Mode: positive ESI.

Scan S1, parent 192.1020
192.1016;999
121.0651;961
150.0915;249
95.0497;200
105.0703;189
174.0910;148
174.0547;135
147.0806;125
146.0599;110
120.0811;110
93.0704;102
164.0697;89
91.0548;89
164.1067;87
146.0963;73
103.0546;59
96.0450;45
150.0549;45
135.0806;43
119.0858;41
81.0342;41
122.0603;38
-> Ion formula C11H14NO2+; adduct and structure open. Confidence 0.98. Retention 8.5 min.
Peaks: 81.0342 C5H5O+ | 91.0548 C7H7+ | 93.0704 C7H9+ | 95.0497 C6H7O+ | 96.0450 C5H6NO+ | 103.0546 C8H7+ | 105.0703 C8H9+ | 119.0858 C9H11+ | 120.0811 C8H10N+ | 121.0651 C8H9O+ | 122.0603 C7H8NO+ | 135.0806 C9H11O+ | 146.0599 C9H8NO+ | 146.0963 C10H12N+ | 147.0806 C10H11O+ | 150.0549 C8H8NO2+ | 150.0915 C9H12NO+ | 164.1067 C10H14NO+ | 174.0910 C11H12NO+ | 192.1016 precursor

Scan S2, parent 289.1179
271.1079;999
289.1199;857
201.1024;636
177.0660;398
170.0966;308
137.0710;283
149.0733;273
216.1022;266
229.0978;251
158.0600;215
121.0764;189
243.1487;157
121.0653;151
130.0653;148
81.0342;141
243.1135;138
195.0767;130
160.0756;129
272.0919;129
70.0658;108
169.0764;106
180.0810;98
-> C15H17N2O4+; most likely C15H16N2O4 as [M+H]+. No structure assigned. Confidence 0.92. Retention 8.5 min.
Peaks: 70.0658 C4H8N+ | 81.0342 C5H5O+ | 121.0653 C8H9O+ | 121.0764 C7H9N2+ | 130.0653 C9H8N+ | 137.0710 C7H9N2O+ | 158.0600 C10H8NO+ | 160.0756 C10H10NO+ | 169.0764 C11H9N2+ | 170.0966 C12H12N+ | 177.0660 C9H9N2O2+ | 180.0810 C13H10N+ | 195.0767 C9H11N2O3+ | 201.1024 C12H13N2O+ | 216.1022 C13H14NO2+ | 229.0978 C13H13N2O2+ | 243.1135 C14H15N2O2+ | 271.1079 C15H15N2O3+ | 272.0919 C15H14NO4+ | 289.1199 precursor

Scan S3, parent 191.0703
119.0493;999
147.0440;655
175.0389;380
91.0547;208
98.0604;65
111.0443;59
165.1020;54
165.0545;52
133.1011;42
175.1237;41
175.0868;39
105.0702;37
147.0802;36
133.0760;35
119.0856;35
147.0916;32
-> Ion formula C11H11O3+; adduct and structure open. Confidence 1.00. Retention 8.5 min.
Peaks: 91.0547 C7H7+ | 111.0443 C6H7O2+ | 119.0493 C8H7O+ | 147.0440 C9H7O2+ | 165.0545 C9H9O3+ | 175.0389 C10H7O3+

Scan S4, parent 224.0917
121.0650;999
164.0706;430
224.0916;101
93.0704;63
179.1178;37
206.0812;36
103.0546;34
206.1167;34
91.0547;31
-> Ion formula C11H14NO4+; adduct and structure open. Confidence 1.00. Retention 8.6 min.
Peaks: 93.0704 C7H9+ | 121.0650 C8H9O+ | 164.0706 C9H10NO2+ | 224.0916 precursor

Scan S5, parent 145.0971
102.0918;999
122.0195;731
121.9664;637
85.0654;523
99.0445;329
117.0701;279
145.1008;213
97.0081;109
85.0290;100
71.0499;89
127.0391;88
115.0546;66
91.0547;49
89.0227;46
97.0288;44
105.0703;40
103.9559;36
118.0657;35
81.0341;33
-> C6H13N2O2+; most likely C6H12N2O2 as [M+H]+. No structure assigned. Confidence 0.95. Retention 8.6 min.
Peaks: 71.0499 C4H7O+ | 85.0290 C4H5O2+ | 85.0654 C5H9O+ | 99.0445 C5H7O2+ | 102.0918 C5H12NO+

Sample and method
Mass spectrometer: Q Exactive
Medium: modified maltose-yeast extract-malt extract agar
Run type: medium control
Dataset: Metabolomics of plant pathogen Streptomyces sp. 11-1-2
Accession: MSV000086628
